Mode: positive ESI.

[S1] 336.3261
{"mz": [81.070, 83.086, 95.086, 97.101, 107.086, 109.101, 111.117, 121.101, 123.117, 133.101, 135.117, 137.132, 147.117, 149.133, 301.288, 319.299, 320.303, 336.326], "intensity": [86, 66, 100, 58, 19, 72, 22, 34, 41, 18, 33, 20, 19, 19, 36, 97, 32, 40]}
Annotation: C22H42NO+; most likely C22H41NO as [M+H]+. No structure assigned. Retention time: 483 s.

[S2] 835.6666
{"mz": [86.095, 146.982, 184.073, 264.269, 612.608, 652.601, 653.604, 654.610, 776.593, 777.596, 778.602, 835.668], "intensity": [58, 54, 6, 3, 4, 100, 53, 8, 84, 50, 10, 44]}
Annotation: C47H93N2NaO6P+; most likely C47H93N2O6P as [M+Na]+. No structure assigned. Likely class: Sphingolipids. Retention time: 484 s.

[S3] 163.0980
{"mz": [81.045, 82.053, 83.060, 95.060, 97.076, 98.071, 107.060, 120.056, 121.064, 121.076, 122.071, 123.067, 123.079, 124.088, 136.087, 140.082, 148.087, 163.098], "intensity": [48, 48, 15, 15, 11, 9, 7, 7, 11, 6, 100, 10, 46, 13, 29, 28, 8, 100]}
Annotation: Ion formula C8H11N4+; adduct and structure open. Retention time: 484 s.

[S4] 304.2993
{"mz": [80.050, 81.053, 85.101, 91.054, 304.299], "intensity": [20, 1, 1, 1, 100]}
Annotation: [M]+ of C21H38N: Cetylpyridinium, CCCCCCCCCCCCCCCC[n+]1ccccc1, or an isomer much like it. Likely class: Pyridines and derivatives. Retention time: 485 s.
Structure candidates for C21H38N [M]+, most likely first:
- Cetylpyridinium, CCCCCCCCCCCCCCCC[n+]1ccccc1, p=97%
- something else, p=3%

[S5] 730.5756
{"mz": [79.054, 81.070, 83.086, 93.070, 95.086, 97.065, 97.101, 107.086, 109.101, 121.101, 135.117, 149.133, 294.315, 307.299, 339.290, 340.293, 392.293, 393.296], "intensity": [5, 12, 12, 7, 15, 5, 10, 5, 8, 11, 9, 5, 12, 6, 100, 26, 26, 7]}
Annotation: Ion formula C41H81NO7P+; adduct and structure open. Likely class: Glycerophospholipids. Retention time: 486 s.

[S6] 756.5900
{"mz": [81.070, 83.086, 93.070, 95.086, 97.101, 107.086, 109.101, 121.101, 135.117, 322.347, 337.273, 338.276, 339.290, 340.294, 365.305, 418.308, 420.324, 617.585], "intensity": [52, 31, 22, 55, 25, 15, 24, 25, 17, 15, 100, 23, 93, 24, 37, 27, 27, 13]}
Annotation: C43H83NO7P+; most likely C43H82NO7P as [M+H]+. No structure assigned. Likely class: Glycerophospholipids. Retention time: 489 s.

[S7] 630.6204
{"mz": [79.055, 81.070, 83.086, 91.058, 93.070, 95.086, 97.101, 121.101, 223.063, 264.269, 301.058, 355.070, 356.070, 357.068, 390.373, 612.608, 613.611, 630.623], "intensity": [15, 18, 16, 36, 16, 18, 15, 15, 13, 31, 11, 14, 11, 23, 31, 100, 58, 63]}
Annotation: Level 3: Cer 18:1;O2/24:1 | C42H81NO3 | [M+H-H2O]+. Retention time: 489 s.

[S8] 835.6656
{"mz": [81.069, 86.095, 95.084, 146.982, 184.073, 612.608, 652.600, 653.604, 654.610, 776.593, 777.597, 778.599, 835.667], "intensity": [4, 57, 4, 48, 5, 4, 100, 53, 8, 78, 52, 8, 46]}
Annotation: C47H93N2NaO6P+; most likely C47H93N2O6P as [M+Na]+. No structure assigned. Likely class: Sphingolipids. Retention time: 490 s.

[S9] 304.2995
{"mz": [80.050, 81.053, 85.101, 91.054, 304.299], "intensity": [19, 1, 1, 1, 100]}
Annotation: [M]+ of C21H38N: Cetylpyridinium, CCCCCCCCCCCCCCCC[n+]1ccccc1, or an isomer much like it. Likely class: Pyridines and derivatives. Retention time: 491 s.
Structure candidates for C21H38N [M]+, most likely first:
- Cetylpyridinium, CCCCCCCCCCCCCCCC[n+]1ccccc1, p=97%
- something else, p=3%

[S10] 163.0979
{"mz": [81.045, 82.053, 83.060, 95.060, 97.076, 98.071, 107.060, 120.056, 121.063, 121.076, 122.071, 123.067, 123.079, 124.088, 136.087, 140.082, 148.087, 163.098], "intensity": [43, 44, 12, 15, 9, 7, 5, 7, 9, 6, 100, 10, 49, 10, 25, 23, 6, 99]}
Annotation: Ion formula C8H11N4+; adduct and structure open. Retention time: 492 s.

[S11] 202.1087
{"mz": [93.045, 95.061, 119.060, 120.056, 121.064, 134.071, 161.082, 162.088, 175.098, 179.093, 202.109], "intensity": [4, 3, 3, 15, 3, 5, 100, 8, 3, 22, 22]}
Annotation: Ion formula C10H12N5+; adduct and structure open. Retention time: 492 s.

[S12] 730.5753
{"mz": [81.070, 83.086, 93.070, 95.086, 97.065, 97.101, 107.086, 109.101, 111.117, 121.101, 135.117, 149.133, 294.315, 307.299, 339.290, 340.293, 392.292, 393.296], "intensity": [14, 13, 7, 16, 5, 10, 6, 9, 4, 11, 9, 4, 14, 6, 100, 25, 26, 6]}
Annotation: Ion formula C41H81NO7P+; adduct and structure open. Likely class: Glycerophospholipids. Retention time: 492 s.

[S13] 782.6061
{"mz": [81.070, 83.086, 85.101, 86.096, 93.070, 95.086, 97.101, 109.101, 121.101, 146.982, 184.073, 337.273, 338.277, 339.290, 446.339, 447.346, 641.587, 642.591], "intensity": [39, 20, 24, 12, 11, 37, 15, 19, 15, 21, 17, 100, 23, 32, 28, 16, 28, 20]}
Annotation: Ion formula C45H85NO7P+; adduct and structure open. Likely class: Glycerophospholipids. Retention time: 493 s.

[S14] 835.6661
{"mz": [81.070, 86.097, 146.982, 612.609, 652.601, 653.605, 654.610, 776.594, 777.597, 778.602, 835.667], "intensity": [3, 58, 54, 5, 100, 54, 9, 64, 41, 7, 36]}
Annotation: C47H93N2NaO6P+; most likely C47H93N2O6P as [M+Na]+. No structure assigned. Likely class: Sphingolipids. Retention time: 496 s.

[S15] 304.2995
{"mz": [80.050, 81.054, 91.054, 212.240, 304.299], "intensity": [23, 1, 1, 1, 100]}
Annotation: [M]+ of C21H38N: Cetylpyridinium, CCCCCCCCCCCCCCCC[n+]1ccccc1, or an isomer much like it. Likely class: Pyridines and derivatives. Retention time: 497 s.
Structure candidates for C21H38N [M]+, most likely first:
- Cetylpyridinium, CCCCCCCCCCCCCCCC[n+]1ccccc1, p=97%
- something else, p=3%

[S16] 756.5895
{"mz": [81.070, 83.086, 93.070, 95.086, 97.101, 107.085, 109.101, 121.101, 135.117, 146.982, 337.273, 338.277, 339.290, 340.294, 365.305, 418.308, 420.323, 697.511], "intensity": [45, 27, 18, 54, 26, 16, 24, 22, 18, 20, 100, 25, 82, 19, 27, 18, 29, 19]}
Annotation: C43H83NO7P+; most likely C43H82NO7P as [M+H]+. No structure assigned. Likely class: Glycerophospholipids. Retention time: 497 s.

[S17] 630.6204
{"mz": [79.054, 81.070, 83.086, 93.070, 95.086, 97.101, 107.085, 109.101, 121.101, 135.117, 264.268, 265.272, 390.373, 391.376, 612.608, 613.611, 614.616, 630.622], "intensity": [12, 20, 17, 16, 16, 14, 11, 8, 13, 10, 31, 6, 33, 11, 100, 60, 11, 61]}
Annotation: Fragments are those of a ceramide. Mass fits Cer 18:1;O2/24:1, C42H81NO3, as [M+H-H2O]+. Retention time: 497 s.

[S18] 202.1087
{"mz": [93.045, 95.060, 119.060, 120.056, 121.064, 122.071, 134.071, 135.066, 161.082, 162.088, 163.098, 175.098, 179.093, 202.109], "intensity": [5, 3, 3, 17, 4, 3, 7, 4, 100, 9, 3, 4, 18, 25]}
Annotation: Ion formula C10H12N5+; adduct and structure open. Retention time: 498 s.

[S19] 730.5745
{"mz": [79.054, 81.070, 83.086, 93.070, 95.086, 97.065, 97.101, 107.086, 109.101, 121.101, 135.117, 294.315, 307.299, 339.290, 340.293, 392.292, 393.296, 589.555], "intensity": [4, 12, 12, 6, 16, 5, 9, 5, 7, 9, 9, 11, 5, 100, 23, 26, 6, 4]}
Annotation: Ion formula C41H81NO7P+; adduct and structure open. Likely class: Glycerophospholipids. Retention time: 498 s.

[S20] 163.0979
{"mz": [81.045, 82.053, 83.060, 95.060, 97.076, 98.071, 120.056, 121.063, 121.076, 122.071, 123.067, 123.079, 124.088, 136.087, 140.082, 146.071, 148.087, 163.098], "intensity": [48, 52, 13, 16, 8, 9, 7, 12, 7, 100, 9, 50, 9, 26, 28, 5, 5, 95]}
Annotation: Ion formula C8H11N4+; adduct and structure open. Retention time: 498 s.

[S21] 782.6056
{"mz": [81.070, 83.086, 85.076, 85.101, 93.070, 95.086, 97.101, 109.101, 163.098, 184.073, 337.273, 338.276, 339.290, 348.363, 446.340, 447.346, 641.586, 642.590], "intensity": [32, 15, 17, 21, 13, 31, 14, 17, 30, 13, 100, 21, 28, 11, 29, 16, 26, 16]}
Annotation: Ion formula C45H85NO7P+; adduct and structure open. Likely class: Glycerophospholipids. Retention time: 499 s.

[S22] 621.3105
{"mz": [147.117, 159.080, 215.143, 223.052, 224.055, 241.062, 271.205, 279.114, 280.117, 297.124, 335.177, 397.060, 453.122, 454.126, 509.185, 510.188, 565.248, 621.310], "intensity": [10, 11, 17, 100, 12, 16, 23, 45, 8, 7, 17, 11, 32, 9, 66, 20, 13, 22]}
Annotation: C33H51O7P2+; most likely C33H50O7P2 as [M+H]+. No structure assigned. Likely class: Benzene and substituted derivatives. Retention time: 500 s.
Structure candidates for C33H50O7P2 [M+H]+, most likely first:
- CC(C)(C)c1ccc(OP2OCC3(CO2)COP(=O)(Oc2ccc(C(C)(C)C)cc2C(C)(C)C)OC3)c(C(C)(C)C)c1, p=30%
- CC(C)(C)c1ccc(OP2(=O)OCC3(CO2)COP(=O)(c2ccc(C(C)(C)C)cc2C(C)(C)C)OC3)c(C(C)(C)C)c1 (in silico), p=4%
- something else, p=66%

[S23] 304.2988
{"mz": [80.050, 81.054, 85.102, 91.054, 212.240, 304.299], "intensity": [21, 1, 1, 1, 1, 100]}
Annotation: [M]+ of C21H38N: Cetylpyridinium, CCCCCCCCCCCCCCCC[n+]1ccccc1, or an isomer much like it. Likely class: Pyridines and derivatives. Retention time: 502 s.
Structure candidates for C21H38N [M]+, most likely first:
- Cetylpyridinium, CCCCCCCCCCCCCCCC[n+]1ccccc1, p=97%
- something else, p=3%

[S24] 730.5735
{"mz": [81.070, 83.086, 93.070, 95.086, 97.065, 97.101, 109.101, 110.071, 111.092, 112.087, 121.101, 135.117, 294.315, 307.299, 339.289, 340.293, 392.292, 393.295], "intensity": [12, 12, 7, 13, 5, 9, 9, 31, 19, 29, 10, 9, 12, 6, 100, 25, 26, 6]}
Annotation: Ion formula C41H81NO7P+; adduct and structure open. Likely class: Glycerophospholipids. Retention time: 504 s.

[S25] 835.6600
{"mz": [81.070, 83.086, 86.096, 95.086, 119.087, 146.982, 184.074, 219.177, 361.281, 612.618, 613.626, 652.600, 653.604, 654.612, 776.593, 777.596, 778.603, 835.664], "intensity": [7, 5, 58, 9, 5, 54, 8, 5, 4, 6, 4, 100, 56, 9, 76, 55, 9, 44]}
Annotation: C47H93N2NaO6P+; most likely C47H93N2O6P as [M+Na]+. No structure assigned. Likely class: Sphingolipids. Retention time: 505 s.

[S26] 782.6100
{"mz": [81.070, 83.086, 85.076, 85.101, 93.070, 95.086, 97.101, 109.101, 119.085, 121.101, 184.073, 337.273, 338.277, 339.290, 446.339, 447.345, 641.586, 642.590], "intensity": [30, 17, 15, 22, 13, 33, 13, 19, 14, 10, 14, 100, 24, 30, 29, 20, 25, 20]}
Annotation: Ion formula C45H85NO7P+; adduct and structure open. Likely class: Glycerophospholipids. Retention time: 505 s.

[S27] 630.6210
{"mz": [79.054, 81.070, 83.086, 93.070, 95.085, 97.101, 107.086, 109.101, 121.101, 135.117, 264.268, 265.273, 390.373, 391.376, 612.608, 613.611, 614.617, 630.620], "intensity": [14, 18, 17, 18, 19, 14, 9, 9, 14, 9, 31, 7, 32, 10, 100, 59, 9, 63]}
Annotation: Head-group and chain ions give ceramide: Cer 18:1;O2/24:1, C42H81NO3, [M+H-H2O]+. Retention time: 510 s.

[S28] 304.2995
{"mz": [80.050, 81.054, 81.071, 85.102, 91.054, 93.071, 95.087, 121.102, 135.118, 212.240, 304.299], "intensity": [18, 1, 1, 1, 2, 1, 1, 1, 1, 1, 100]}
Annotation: [M]+ of C21H38N: Cetylpyridinium, CCCCCCCCCCCCCCCC[n+]1ccccc1, or an isomer much like it. Likely class: Pyridines and derivatives. Retention time: 510 s.
Structure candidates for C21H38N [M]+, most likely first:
- Cetylpyridinium, CCCCCCCCCCCCCCCC[n+]1ccccc1, p=95%
- something else, p=5%

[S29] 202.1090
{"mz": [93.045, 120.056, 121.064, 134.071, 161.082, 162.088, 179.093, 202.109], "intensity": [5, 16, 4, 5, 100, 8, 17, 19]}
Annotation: Ion formula C10H12N5+; adduct and structure open. Retention time: 511 s.

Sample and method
The study covers: Homo sapiens, Propionibacterium acnes
Mass spectrometer: Q Exactive
Preparation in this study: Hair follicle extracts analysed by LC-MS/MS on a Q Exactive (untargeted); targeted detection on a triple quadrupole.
Project: hair follicles propimycin detection
